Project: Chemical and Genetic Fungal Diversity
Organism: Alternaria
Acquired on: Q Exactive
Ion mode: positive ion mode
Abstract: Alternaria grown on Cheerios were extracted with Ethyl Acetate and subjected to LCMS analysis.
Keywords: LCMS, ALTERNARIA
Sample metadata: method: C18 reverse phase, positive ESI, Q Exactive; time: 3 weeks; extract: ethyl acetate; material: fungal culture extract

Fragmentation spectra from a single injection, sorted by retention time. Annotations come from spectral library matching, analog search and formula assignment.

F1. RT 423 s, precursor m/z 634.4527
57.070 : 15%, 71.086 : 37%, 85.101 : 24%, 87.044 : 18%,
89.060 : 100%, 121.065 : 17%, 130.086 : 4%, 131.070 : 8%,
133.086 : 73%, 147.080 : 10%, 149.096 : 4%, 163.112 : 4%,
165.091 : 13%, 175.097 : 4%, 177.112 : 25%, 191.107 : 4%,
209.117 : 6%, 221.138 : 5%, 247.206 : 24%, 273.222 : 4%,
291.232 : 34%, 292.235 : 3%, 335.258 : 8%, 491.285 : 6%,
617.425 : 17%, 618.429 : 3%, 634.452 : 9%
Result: [M+NH4]+ of Nonoxynol-9 (C33H60O10); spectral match. CCCCCCCCCc1ccc(OCCOCCOCCOCCOCCOCCOCCOCCOCCO)cc1.
Assigned peaks: 57.070 C4H9+ (*CCCC) | 71.086 C5H11+ (*CCCCC) | 85.101 C6H13+ (*CCCCCC) | 87.044 C4H7O2+ | 89.060 C4H9O2+ (*CCOCCO) | 121.065 C8H9O+ | 131.070 C6H11O3+ | 133.086 C6H13O3+ (*CCOCCOCCO) | 147.080 C10H11O+ | 149.096 C10H13O+ | 163.112 C11H15O+ | 165.091 C10H13O2+ | 175.097 C8H15O4+ | 177.112 C8H17O4+ (*CCOCCOCCOCCO) | 191.107 C12H15O2+ | 209.117 C12H17O3+ | 221.138 C10H21O5+ (*CCOCCOCCOCCOCCO) | 247.206 C17H27O+ (*CCOc1ccc(CCCCCCCCC)cc1) | 273.222 C19H29O+ | 291.232 C19H31O2+ (*CCOCCOc1ccc(CCCCCCCCC)cc1) | 335.258 C21H35O3+ (*CCOCCOCCOc1ccc(CCCCCCCCC)cc1) | 491.285 C24H43O10+ (*c1ccc(OCCOCCOCCOCCOCCOCCOCCOCCOCCO)cc1) | 617.425 C33H61O10+ (loss of NH3) | 634.452 C33H64NO10+ precursor

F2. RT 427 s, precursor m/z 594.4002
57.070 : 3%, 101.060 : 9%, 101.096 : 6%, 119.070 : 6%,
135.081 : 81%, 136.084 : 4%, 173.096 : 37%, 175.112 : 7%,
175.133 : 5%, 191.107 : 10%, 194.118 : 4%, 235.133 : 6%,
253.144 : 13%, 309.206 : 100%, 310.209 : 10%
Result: C33H56NO8+; most likely C33H52O8 as [M+NH4]+. No structure assigned.
Possible structures for C33H52O8 [M+NH4]+ (probability): CCCCOCCOCC(O)COc1ccc(C(C)(C)c2ccc(OCC(O)COCCOCCCC)cc2)cc1 (in silico): 0.21 | not listed: 0.79
Assigned peaks: 101.060 C5H9O2+ | 101.096 C6H13O+ | 119.070 C5H11O3+ | 135.081 C9H11O+ | 173.096 C12H13O+ | 175.112 C12H15O+ | 175.133 C9H19O3+ | 191.107 C12H15O2+ | 194.118 C11H16NO2+ | 235.133 C14H19O3+ | 253.144 C14H21O4+ | 309.206 C18H29O4+

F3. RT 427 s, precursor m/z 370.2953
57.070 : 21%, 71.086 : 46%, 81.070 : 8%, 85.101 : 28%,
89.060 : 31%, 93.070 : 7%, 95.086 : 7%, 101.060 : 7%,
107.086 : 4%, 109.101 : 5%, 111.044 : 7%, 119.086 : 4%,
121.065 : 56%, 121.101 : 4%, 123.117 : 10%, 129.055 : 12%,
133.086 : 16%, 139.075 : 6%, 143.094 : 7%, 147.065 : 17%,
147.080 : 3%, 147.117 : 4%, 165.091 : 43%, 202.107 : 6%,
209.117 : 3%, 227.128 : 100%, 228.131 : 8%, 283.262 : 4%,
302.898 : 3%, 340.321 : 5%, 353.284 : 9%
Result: C21H40NO4+; most likely C21H36O4 as [M+NH4]+. No structure assigned. Likely class: Phenol ethers.
Possible structures for C21H36O4 [M+NH4]+ (probability): CCCCCCC(C)(C)c1ccc(OCCOCCOCCO)cc1: 0.30 | not listed: 0.70
Assigned peaks: 57.070 C4H9+ | 71.086 C5H11+ | 81.070 C6H9+ | 85.101 C6H13+ | 93.070 C7H9+ | 95.086 C7H11+ | 101.060 C5H9O2+ | 107.086 C8H11+ | 109.101 C8H13+ | 111.044 C6H7O2+ | 121.065 C8H9O+ | 121.101 C9H13+ | 123.117 C9H15+ | 129.055 C6H9O3+ | 139.075 C8H11O2+ | 147.065 C6H11O4+ | 165.091 C10H13O2+ | 202.107 C9H16NO4+ | 227.128 C12H19O4+ | 283.262 C18H35O2+ (loss of C3H5NO2)

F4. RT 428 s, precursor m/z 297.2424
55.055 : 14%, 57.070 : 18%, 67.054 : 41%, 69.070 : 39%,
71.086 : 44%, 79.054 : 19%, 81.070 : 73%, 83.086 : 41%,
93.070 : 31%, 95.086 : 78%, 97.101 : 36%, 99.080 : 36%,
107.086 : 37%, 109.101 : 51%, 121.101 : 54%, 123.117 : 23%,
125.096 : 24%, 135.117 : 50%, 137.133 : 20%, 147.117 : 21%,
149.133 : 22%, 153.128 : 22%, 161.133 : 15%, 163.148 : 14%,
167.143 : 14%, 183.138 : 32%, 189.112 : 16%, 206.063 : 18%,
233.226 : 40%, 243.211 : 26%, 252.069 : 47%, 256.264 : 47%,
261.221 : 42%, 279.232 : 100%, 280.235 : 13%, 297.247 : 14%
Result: The ion is C18H33O3+.
Assigned peaks: 55.055 C4H7+ | 57.070 C4H9+ | 67.054 C5H7+ | 69.070 C5H9+ | 71.086 C5H11+ | 79.054 C6H7+ | 81.070 C6H9+ | 83.086 C6H11+ | 93.070 C7H9+ | 95.086 C7H11+ | 97.101 C7H13+ | 99.080 C6H11O+ | 107.086 C8H11+ | 109.101 C8H13+ | 121.101 C9H13+ | 123.117 C9H15+ | 125.096 C8H13O+ | 135.117 C10H15+ | 137.133 C10H17+ | 147.117 C11H15+ | 149.133 C11H17+ | 153.128 C10H17O+ | 161.133 C12H17+ | 163.148 C12H19+ | 167.143 C11H19O+ | 183.138 C11H19O2+ | 233.226 C17H29+ (loss of CH2O2 + H2O) | 243.211 C18H27+ (loss of 3 H2O) | 261.221 C18H29O+ (loss of 2 H2O) | 279.232 C18H31O2+ (loss of H2O)

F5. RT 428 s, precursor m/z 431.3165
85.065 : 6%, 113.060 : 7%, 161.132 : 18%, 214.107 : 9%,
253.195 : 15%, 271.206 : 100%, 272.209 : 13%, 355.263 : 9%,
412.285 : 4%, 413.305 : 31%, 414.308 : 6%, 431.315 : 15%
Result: C27H43O4+; most likely C27H42O4 as [M+H]+. No structure assigned. Likely class: Steroids and steroid derivatives.
Assigned peaks: 85.065 C5H9O+ | 113.060 C6H9O2+ | 161.132 C12H17+ | 253.195 C19H25+ | 271.206 C19H27O+ | 355.263 C24H35O2+ (loss of C3H8O2) | 413.305 C27H41O3+ (loss of H2O) | 431.315 C27H43O4+ precursor

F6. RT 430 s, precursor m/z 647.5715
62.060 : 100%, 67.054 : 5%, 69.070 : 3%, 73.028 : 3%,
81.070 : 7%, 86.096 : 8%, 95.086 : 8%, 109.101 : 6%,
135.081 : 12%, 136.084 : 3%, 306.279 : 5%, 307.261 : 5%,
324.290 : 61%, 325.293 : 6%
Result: The ion is C40H75N2O4+.
Assigned peaks: 62.060 C2H8NO+ | 67.054 C5H7+ | 81.070 C6H9+ | 86.096 C5H12N+ | 95.086 C7H11+ | 109.101 C8H13+ | 135.081 C9H11O+ | 306.279 C20H36NO+ | 324.290 C20H38NO2+

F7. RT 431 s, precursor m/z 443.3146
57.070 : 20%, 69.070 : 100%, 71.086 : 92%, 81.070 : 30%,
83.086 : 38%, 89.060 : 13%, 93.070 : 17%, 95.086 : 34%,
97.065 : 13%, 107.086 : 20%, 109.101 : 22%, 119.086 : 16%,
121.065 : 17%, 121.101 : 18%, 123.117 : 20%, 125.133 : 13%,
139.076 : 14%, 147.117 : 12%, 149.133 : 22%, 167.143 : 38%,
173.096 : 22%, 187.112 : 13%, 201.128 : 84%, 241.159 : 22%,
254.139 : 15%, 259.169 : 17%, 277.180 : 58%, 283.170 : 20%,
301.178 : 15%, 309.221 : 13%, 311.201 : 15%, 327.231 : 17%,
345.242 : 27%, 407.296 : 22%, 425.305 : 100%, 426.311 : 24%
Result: No annotation.

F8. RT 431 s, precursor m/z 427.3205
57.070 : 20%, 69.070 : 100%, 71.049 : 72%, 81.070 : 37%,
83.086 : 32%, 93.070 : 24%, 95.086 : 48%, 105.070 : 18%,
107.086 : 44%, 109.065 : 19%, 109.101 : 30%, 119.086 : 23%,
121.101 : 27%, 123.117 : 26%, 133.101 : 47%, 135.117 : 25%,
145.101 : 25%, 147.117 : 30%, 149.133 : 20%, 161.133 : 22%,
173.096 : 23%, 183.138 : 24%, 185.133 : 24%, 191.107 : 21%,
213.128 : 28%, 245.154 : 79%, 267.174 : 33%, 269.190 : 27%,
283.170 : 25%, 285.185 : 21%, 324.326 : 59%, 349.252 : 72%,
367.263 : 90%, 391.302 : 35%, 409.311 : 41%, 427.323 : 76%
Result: The ion is C28H43O3+.
Assigned peaks: 57.070 C4H9+ | 69.070 C5H9+ | 71.049 C4H7O+ | 81.070 C6H9+ | 83.086 C6H11+ | 93.070 C7H9+ | 95.086 C7H11+ | 105.070 C8H9+ | 107.086 C8H11+ | 109.065 C7H9O+ | 109.101 C8H13+ | 119.086 C9H11+ | 121.101 C9H13+ | 123.117 C9H15+ | 133.101 C10H13+ | 135.117 C10H15+ | 145.101 C11H13+ | 147.117 C11H15+ | 149.133 C11H17+ | 161.133 C12H17+ | 173.096 C12H13O+ | 183.138 C11H19O2+ | 185.133 C14H17+ | 191.107 C12H15O2+ | 213.128 C15H17O+ | 245.154 C16H21O2+ | 267.174 C19H23O+ | 269.190 C19H25O+ | 283.170 C19H23O2+ | 285.185 C19H25O2+ | 349.252 C25H33O+ (loss of C3H10O2) | 367.263 C25H35O2+ (loss of C3H8O) | 409.311 C28H41O2+ (loss of H2O) | 427.323 C28H43O3+ precursor

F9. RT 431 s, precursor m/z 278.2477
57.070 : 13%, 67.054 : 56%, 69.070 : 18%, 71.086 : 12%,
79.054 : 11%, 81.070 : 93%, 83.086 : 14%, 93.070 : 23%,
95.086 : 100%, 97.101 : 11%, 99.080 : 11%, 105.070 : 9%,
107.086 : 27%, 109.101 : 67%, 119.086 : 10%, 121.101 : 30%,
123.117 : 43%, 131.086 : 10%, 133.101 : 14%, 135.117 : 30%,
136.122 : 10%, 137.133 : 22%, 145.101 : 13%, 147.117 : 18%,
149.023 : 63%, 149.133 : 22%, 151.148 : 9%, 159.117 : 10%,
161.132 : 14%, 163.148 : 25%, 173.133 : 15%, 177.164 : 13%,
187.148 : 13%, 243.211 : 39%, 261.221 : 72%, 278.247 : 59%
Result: The ion is C18H32NO+.
Assigned peaks: 57.070 C4H9+ | 67.054 C5H7+ | 69.070 C5H9+ | 71.086 C5H11+ | 79.054 C6H7+ | 81.070 C6H9+ | 83.086 C6H11+ | 93.070 C7H9+ | 95.086 C7H11+ | 97.101 C7H13+ | 99.080 C6H11O+ | 105.070 C8H9+ | 107.086 C8H11+ | 109.101 C8H13+ | 119.086 C9H11+ | 121.101 C9H13+ | 123.117 C9H15+ | 131.086 C10H11+ | 133.101 C10H13+ | 135.117 C10H15+ | 137.133 C10H17+ | 145.101 C11H13+ | 147.117 C11H15+ | 149.133 C11H17+ | 151.148 C11H19+ | 161.132 C12H17+ | 163.148 C12H19+ | 177.164 C13H21+ | 243.211 C18H27+ (loss of H2O + NH3) | 261.221 C18H29O+ (loss of NH3) | 278.247 C18H32NO+ precursor

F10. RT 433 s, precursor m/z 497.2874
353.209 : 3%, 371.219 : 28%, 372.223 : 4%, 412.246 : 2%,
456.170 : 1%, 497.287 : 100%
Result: C28H42NaO6+; most likely C28H42O6 as [M+Na]+. No structure assigned.
Assigned peaks: 353.209 C21H30NaO3+ | 371.219 C21H32NaO4+ | 497.287 C28H42NaO6+ precursor

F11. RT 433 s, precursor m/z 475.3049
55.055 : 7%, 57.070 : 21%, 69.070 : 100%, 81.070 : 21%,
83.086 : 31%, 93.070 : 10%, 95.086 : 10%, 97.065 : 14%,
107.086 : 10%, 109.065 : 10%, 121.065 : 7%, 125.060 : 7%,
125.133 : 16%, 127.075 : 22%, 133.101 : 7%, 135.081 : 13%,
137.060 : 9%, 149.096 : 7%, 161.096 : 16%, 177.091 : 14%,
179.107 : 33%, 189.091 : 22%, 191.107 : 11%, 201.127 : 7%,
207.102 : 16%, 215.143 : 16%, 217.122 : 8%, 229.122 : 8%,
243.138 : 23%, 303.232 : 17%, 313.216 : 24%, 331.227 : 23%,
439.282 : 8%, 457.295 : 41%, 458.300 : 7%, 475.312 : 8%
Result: Ion formula probably C28H43O6+.
Assigned peaks: 55.055 C4H7+ | 57.070 C4H9+ | 69.070 C5H9+ | 81.070 C6H9+ | 83.086 C6H11+ | 93.070 C7H9+ | 95.086 C7H11+ | 97.065 C6H9O+ | 107.086 C8H11+ | 109.065 C7H9O+ | 121.065 C8H9O+ | 125.060 C7H9O2+ | 125.133 C9H17+ | 127.075 C7H11O2+ | 133.101 C10H13+ | 135.081 C9H11O+ | 137.060 C8H9O2+ | 149.096 C10H13O+ | 161.096 C11H13O+ | 177.091 C11H13O2+ | 179.107 C11H15O2+ | 189.091 C12H13O2+ | 191.107 C12H15O2+ | 201.127 C14H17O+ | 207.102 C12H15O3+ | 215.143 C15H19O+ | 217.122 C14H17O2+ | 229.122 C15H17O2+ | 243.138 C16H19O2+ | 303.232 C20H31O2+ | 313.216 C21H29O2+ | 331.227 C21H31O3+ | 457.295 C28H41O5+ (loss of H2O)

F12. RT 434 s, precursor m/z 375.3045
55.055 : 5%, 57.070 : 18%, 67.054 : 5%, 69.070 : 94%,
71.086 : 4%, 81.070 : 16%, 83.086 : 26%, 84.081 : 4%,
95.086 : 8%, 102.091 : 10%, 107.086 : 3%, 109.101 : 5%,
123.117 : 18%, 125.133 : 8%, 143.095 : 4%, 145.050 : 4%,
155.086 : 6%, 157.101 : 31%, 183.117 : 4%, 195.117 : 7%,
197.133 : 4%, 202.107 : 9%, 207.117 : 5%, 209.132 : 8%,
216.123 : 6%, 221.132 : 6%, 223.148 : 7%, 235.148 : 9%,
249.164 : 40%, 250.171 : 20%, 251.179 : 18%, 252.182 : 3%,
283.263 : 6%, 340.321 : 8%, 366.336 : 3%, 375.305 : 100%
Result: The ion is C28H39+.
Assigned peaks: 55.055 C4H7+ | 57.070 C4H9+ | 67.054 C5H7+ | 69.070 C5H9+ | 71.086 C5H11+ | 81.070 C6H9+ | 83.086 C6H11+ | 95.086 C7H11+ | 109.101 C8H13+ | 123.117 C9H15+ | 125.133 C9H17+ | 155.086 C12H11+ | 157.101 C12H13+ | 183.117 C14H15+ | 195.117 C15H15+ | 197.133 C15H17+ | 207.117 C16H15+ | 209.132 C16H17+ | 221.132 C17H17+ | 223.148 C17H19+ | 235.148 C18H19+ | 249.164 C19H21+ | 250.171 C19H22+• | 251.179 C19H23+ | 375.305 C28H39+ precursor

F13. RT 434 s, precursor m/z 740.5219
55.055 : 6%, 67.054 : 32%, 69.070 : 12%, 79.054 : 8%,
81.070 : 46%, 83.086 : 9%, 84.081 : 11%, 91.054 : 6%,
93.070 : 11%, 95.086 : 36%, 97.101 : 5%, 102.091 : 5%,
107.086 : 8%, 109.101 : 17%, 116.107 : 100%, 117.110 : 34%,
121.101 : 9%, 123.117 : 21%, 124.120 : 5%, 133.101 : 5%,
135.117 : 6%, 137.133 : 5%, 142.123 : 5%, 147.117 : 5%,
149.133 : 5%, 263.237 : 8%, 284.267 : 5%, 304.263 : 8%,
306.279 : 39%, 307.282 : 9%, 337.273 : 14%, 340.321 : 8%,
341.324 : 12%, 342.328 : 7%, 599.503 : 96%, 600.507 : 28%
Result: PE 36:4, C41H74NO8P, [M+H]+; phosphatidylethanolamine by its class-specific fragments.
Assigned peaks: 55.055 C4H7+ | 67.054 C5H7+ | 69.070 C5H9+ | 79.054 C6H7+ | 81.070 C6H9+ | 83.086 C6H11+ | 84.081 C5H10N+ | 91.054 C7H7+ | 93.070 C7H9+ | 95.086 C7H11+ | 97.101 C7H13+ | 102.091 C5H12NO+ | 107.086 C8H11+ | 109.101 C8H13+ | 116.107 C6H14NO+ | 121.101 C9H13+ | 123.117 C9H15+ | 133.101 C10H13+ | 135.117 C10H15+ | 137.133 C10H17+ | 142.123 C8H16NO+ | 147.117 C11H15+ | 149.133 C11H17+ | 263.237 C18H31O+ | 304.263 C20H34NO+ | 306.279 C20H36NO+ | 337.273 C21H37O3+ | 340.321 C21H42NO2+ | 599.503 C39H67O4+

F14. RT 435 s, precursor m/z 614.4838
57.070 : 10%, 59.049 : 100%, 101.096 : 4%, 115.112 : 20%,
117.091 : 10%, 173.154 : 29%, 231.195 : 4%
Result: C31H68NO10+; most likely C31H64O10 as [M+NH4]+. No structure assigned. Likely class: Organooxygen compounds.
Possible structures for C31H64O10 [M+NH4]+ (probability): CCCCOCC(C)OCC(C)OCC(C)OCC(C)OCC(C)OCC(C)OCC(C)OCC(C)OCC(C)O: 0.46 | CCCCOC(C)COC(C)COC(C)COC(C)COC(C)COC(C)COC(C)COC(C)COC(C)CO: 0.09 | not listed: 0.45
Assigned peaks: 57.070 C4H9+ | 59.049 C3H7O+ | 115.112 C7H15O+ | 117.091 C6H13O2+ | 173.154 C10H21O2+

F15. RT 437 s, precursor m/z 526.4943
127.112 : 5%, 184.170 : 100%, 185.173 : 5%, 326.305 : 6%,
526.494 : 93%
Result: C31H64N3O3+; most likely C31H63N3O3 as [M+H]+. No structure assigned.
Possible structures for C31H63N3O3 [M+H]+ (probability): CCCCCCCC(=O)NCCCNCCCCNC(=O)CCCCCCCCCCCCCCCO (in silico): 0.06 | CCCCCCCCCCCCCC(O)CC(=O)NCCCCNCCCNC(=O)CCCCCCC (in silico): 0.04 | not listed: 0.90
Assigned peaks: 127.112 C8H15O+ | 184.170 C11H22NO+ | 326.305 C20H40NO2+ | 526.494 C31H64N3O3+ precursor

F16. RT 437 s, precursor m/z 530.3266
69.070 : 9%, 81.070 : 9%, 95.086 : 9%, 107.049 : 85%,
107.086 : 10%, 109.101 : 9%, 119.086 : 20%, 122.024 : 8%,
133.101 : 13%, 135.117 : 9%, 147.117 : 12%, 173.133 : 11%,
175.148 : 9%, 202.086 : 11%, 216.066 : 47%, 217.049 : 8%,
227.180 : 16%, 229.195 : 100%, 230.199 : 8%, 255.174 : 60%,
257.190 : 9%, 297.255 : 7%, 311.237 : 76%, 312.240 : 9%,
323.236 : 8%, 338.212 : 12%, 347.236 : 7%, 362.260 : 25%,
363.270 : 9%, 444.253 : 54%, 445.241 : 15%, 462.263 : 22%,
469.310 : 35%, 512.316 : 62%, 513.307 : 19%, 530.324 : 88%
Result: The ion is C34H44NO4+.
Assigned peaks: 69.070 C5H9+ | 81.070 C6H9+ | 95.086 C7H11+ | 107.049 C7H7O+ | 107.086 C8H11+ | 109.101 C8H13+ | 119.086 C9H11+ | 122.024 C6H4NO2+ | 133.101 C10H13+ | 135.117 C10H15+ | 147.117 C11H15+ | 173.133 C13H17+ | 175.148 C13H19+ | 202.086 C12H12NO2+ | 216.066 C12H10NO3+ | 217.049 C12H9O4+ | 227.180 C17H23+ | 229.195 C17H25+ | 255.174 C18H23O+ | 257.190 C18H25O+ | 311.237 C22H31O+ | 323.236 C23H31O+ | 338.212 C22H28NO2+ | 347.236 C25H31O+ | 362.260 C26H34O+• | 444.253 C29H34NO3+ (loss of C5H10O) | 462.263 C29H36NO4+ (loss of C5H8) | 469.310 C33H41O2+ (loss of CH3NO2) | 512.316 C34H42NO3+ (loss of H2O) | 530.324 C34H44NO4+ precursor

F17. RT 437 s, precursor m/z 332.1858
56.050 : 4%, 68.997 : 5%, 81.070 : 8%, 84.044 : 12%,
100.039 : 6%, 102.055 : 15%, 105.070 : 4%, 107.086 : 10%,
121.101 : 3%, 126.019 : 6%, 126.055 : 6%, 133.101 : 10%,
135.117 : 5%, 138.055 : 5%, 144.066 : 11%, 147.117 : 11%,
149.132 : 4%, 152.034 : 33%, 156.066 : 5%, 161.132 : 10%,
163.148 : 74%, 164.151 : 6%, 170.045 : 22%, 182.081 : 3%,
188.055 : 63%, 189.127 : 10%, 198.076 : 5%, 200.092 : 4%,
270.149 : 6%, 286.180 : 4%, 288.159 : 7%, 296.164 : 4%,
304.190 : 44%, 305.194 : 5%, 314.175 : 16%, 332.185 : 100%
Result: The ion is C19H26NO4+.
Assigned peaks: 56.050 C3H6N+ | 68.997 C3HO2+ | 81.070 C6H9+ | 84.044 C4H6NO+ | 100.039 C4H6NO2+ | 102.055 C4H8NO2+ | 105.070 C8H9+ | 107.086 C8H11+ | 121.101 C9H13+ | 126.019 C5H4NO3+ | 126.055 C6H8NO2+ | 133.101 C10H13+ | 135.117 C10H15+ | 138.055 C7H8NO2+ | 144.066 C6H10NO3+ | 147.117 C11H15+ | 149.132 C11H17+ | 152.034 C7H6NO3+ | 156.066 C7H10NO3+ | 161.132 C12H17+ | 163.148 C12H19+ | 170.045 C7H8NO4+ | 182.081 C9H12NO3+ | 189.127 C13H17O+ | 198.076 C9H12NO4+ | 200.092 C9H14NO4+ | 270.149 C17H20NO2+ (loss of C2H6O2) | 286.180 C18H24NO2+ (loss of CH2O2) | 288.159 C17H22NO3+ (loss of C2H4O) | 296.164 C19H22NO2+ (loss of 2 H2O) | 304.190 C18H26NO3+ (loss of CO) | 314.175 C19H24NO3+ (loss of H2O) | 332.185 C19H26NO4+ precursor

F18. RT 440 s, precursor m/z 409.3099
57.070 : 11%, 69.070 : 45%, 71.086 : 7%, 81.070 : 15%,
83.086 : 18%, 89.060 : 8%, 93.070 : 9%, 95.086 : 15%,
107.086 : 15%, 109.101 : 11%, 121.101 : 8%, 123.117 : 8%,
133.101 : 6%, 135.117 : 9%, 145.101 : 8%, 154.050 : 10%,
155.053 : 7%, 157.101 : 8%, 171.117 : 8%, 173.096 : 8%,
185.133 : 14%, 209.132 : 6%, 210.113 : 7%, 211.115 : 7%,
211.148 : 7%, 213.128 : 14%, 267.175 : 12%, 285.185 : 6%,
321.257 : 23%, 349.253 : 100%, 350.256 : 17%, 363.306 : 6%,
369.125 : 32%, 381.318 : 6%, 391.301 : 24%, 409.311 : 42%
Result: The ion is C28H41O2+.
Assigned peaks: 57.070 C4H9+ | 69.070 C5H9+ | 71.086 C5H11+ | 81.070 C6H9+ | 83.086 C6H11+ | 93.070 C7H9+ | 95.086 C7H11+ | 107.086 C8H11+ | 109.101 C8H13+ | 121.101 C9H13+ | 123.117 C9H15+ | 133.101 C10H13+ | 135.117 C10H15+ | 145.101 C11H13+ | 157.101 C12H13+ | 171.117 C13H15+ | 173.096 C12H13O+ | 185.133 C14H17+ | 209.132 C16H17+ | 211.148 C16H19+ | 213.128 C15H17O+ | 267.175 C19H23O+ | 285.185 C19H25O2+ | 321.257 C24H33+ (loss of C4H8O2) | 349.253 C25H33O+ (loss of C3H8O) | 391.301 C28H39O+ (loss of H2O) | 409.311 C28H41O2+ precursor
